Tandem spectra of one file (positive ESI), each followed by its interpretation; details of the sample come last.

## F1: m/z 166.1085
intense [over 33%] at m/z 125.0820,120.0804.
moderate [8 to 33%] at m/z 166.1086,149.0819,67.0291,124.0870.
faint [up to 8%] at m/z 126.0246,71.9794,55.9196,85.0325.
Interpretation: Composition C7H12N5+; not identified further. Retention time: 9.8 min.
Annotated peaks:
67.0291 C3H3N2+
124.0870 C6H10N3+
125.0820 C5H9N4+
149.0819 C7H9N4+
166.1086 precursor

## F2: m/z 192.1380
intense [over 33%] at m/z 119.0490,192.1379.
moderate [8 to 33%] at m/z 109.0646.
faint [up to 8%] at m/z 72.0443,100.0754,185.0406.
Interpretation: Composition C12H18NO+; not identified further. Likely class: Benzene and substituted derivatives. Retention time: 9.8 min.
Annotated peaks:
72.0443 C3H6NO+
100.0754 C5H10NO+
109.0646 C7H9O+
119.0490 C8H7O+
192.1379 precursor

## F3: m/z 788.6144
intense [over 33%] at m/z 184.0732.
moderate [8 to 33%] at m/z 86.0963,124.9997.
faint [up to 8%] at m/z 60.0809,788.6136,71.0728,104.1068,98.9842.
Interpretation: Lipid: PC 36:1 (C44H86NO8P, [M+H]+). Retention time: 9.8 min.
Annotated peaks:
60.0809 C3H10N+
86.0963 C5H12N+
124.9997 C2H6O4P+
184.0732 C5H15NO4P+
788.6136 precursor

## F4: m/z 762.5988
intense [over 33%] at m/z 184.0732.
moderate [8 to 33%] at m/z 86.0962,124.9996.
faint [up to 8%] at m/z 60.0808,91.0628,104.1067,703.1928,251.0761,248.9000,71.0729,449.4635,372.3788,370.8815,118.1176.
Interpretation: Fragments are those of a phosphatidylcholine. Mass fits PC 34:0, C42H84NO8P, as [M+H]+. Only the total of carbons and double bonds is known. Retention time: 9.8 min.
Annotated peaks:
60.0808 C3H10N+
86.0962 C5H12N+
124.9996 C2H6O4P+
184.0732 C5H15NO4P+

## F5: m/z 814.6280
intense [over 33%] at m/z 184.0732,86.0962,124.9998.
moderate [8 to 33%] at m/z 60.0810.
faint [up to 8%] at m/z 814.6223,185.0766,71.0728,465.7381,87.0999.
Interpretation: [M+H]+ of PC 38:2, C46H88NO8P (rule-based lipid annotation). Sum composition; the individual chains are not resolved. Retention time: 9.8 min.
Annotated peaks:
60.0810 C3H10N+
86.0962 C5H12N+
124.9998 C2H6O4P+
184.0732 C5H15NO4P+
814.6223 precursor

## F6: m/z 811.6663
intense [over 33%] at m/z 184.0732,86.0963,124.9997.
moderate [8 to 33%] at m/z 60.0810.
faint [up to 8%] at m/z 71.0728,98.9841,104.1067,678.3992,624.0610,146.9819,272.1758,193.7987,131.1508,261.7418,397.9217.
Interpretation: Lipid: SM 42:3;O2 (C47H91N2O6P, [M+H]+). Retention time: 9.8 min.
Annotated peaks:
60.0810 C3H10N+
86.0963 C5H12N+
98.9841 H4O4P+
124.9997 C2H6O4P+
184.0732 C5H15NO4P+

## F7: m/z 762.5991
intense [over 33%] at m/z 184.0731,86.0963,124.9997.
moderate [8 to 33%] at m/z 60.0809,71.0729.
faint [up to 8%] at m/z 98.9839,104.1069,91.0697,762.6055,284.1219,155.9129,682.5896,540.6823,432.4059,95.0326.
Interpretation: Fragments are those of a phosphatidylcholine. Mass fits PC 34:0, C42H84NO8P, as [M+H]+. Retention time: 9.9 min.
Annotated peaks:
60.0809 C3H10N+
86.0963 C5H12N+
98.9839 H4O4P+
104.1069 C5H14NO+
124.9997 C2H6O4P+
184.0731 C5H15NO4P+
762.6055 precursor

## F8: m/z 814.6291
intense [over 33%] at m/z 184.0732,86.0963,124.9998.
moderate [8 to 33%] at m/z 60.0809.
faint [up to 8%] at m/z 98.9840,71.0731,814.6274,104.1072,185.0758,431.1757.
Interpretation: [M+H]+ of PC 38:2, C46H88NO8P (rule-based lipid annotation). Only the total of carbons and double bonds is known. Retention time: 9.9 min.
Annotated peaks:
60.0809 C3H10N+
86.0963 C5H12N+
98.9840 H4O4P+
104.1072 C5H14NO+
124.9998 C2H6O4P+
184.0732 C5H15NO4P+
814.6274 precursor

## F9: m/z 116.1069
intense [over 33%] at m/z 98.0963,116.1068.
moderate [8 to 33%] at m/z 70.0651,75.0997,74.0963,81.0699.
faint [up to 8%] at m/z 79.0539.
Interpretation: Composition C6H14NO+; not identified further. Retention time: 9.9 min.
Annotated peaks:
70.0651 C4H8N+
74.0963 C4H12N+
81.0699 C6H9+
98.0963 C6H12N+
116.1068 precursor

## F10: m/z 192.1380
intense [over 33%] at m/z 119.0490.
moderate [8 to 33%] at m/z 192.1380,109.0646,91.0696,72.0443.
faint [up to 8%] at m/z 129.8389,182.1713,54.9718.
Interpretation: Composition C12H18NO+; not identified further. Likely class: Benzene and substituted derivatives. Retention time: 9.9 min.
Annotated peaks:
72.0443 C3H6NO+
109.0646 C7H9O+
119.0490 C8H7O+
192.1380 precursor

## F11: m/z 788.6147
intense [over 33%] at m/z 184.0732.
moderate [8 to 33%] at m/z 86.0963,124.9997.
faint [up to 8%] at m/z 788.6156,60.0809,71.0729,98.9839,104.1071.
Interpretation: phosphatidylcholine; PC 36:1; C44H86NO8P; [M+H]+. Retention time: 9.9 min.
Annotated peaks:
60.0809 C3H10N+
86.0963 C5H12N+
124.9997 C2H6O4P+
184.0732 C5H15NO4P+
788.6156 precursor

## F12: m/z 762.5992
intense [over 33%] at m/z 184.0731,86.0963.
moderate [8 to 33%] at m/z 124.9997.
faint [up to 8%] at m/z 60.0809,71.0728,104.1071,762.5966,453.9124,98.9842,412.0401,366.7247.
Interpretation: [M+H]+ of PC 34:0, C42H84NO8P (rule-based lipid annotation). Retention time: 9.9 min.
Annotated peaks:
60.0809 C3H10N+
86.0963 C5H12N+
124.9997 C2H6O4P+
184.0731 C5H15NO4P+
762.5966 precursor

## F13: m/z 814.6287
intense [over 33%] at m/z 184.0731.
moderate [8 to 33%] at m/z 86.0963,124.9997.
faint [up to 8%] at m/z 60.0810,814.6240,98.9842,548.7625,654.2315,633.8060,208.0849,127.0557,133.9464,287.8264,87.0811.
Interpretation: phosphatidylcholine; PC 38:2; C46H88NO8P; [M+H]+. Retention time: 9.9 min.
Annotated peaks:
60.0810 C3H10N+
86.0963 C5H12N+
124.9997 C2H6O4P+
184.0731 C5H15NO4P+
814.6240 precursor

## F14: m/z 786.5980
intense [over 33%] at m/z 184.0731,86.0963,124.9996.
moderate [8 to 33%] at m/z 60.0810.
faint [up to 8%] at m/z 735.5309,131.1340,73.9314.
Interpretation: Level 3: PC 36:2 | C44H84NO8P | [M+H]+. Retention time: 9.9 min.
Annotated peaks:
60.0810 C3H10N+
86.0963 C5H12N+
124.9996 C2H6O4P+
184.0731 C5H15NO4P+

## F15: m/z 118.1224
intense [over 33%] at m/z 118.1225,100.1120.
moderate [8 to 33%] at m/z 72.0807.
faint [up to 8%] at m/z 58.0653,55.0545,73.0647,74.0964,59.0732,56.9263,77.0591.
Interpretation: C6H16NO+; most likely C6H15NO as [M+H]+. No structure assigned. Retention time: 9.9 min.
Structure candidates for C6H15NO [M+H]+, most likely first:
N,N-Diethylethanolamine, CCN(CC)CCO 37%
3-(ethylamino)butan-2-ol, CCNC(C)C(C)O 7%
not listed 56%
Annotated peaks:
55.0545 C4H7+
58.0653 C3H8N+
72.0807 C4H10N+
73.0647 C4H9O+
74.0964 C4H12N+
100.1120 C6H14N+
118.1225 precursor

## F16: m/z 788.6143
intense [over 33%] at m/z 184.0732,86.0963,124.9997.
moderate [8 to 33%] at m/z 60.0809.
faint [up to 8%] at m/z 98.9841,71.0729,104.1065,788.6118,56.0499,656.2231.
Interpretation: PC 36:1, C44H86NO8P, [M+H]+; phosphatidylcholine by its class-specific fragments. Retention time: 10.0 min.
Annotated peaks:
60.0809 C3H10N+
86.0963 C5H12N+
98.9841 H4O4P+
104.1065 C5H14NO+
124.9997 C2H6O4P+
184.0732 C5H15NO4P+
788.6118 precursor

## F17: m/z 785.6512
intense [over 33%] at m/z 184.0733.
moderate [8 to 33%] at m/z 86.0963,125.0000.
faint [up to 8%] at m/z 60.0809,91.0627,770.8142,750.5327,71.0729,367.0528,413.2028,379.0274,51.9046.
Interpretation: [M+H]+ of SM 40:2;O2, C45H89N2O6P (rule-based lipid annotation). Retention time: 10.0 min.
Annotated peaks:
60.0809 C3H10N+
86.0963 C5H12N+
125.0000 C2H6O4P+
184.0733 C5H15NO4P+

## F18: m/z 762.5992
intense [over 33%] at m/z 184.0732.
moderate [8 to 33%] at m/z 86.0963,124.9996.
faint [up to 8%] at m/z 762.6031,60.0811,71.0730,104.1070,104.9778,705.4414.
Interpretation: Level 3: PC 34:0 | C42H84NO8P | [M+H]+. Retention time: 10.0 min.
Annotated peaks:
60.0811 C3H10N+
86.0963 C5H12N+
124.9996 C2H6O4P+
184.0732 C5H15NO4P+
762.6031 precursor

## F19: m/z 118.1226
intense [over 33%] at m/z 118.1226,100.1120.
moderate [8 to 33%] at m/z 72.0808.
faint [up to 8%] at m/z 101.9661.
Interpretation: C6H16NO+; most likely C6H15NO as [M+H]+. No structure assigned. Retention time: 10.0 min.
Structure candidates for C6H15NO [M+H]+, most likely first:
N,N-Diethylethanolamine, CCN(CC)CCO 38%
1-(ethylamino)-2-methylpropan-1-ol, CCNC(O)C(C)C 11%
3-(ethylamino)butan-2-ol, CCNC(C)C(C)O 8%
not listed 43%
Annotated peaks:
72.0808 C4H10N+
100.1120 C6H14N+
118.1226 precursor

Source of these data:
Species: Mus musculus
Acquired on: Q Exactive
Sample metadata: extract: 70% methanol; material: liver
Data set: BAAT knockout mouse metabolome
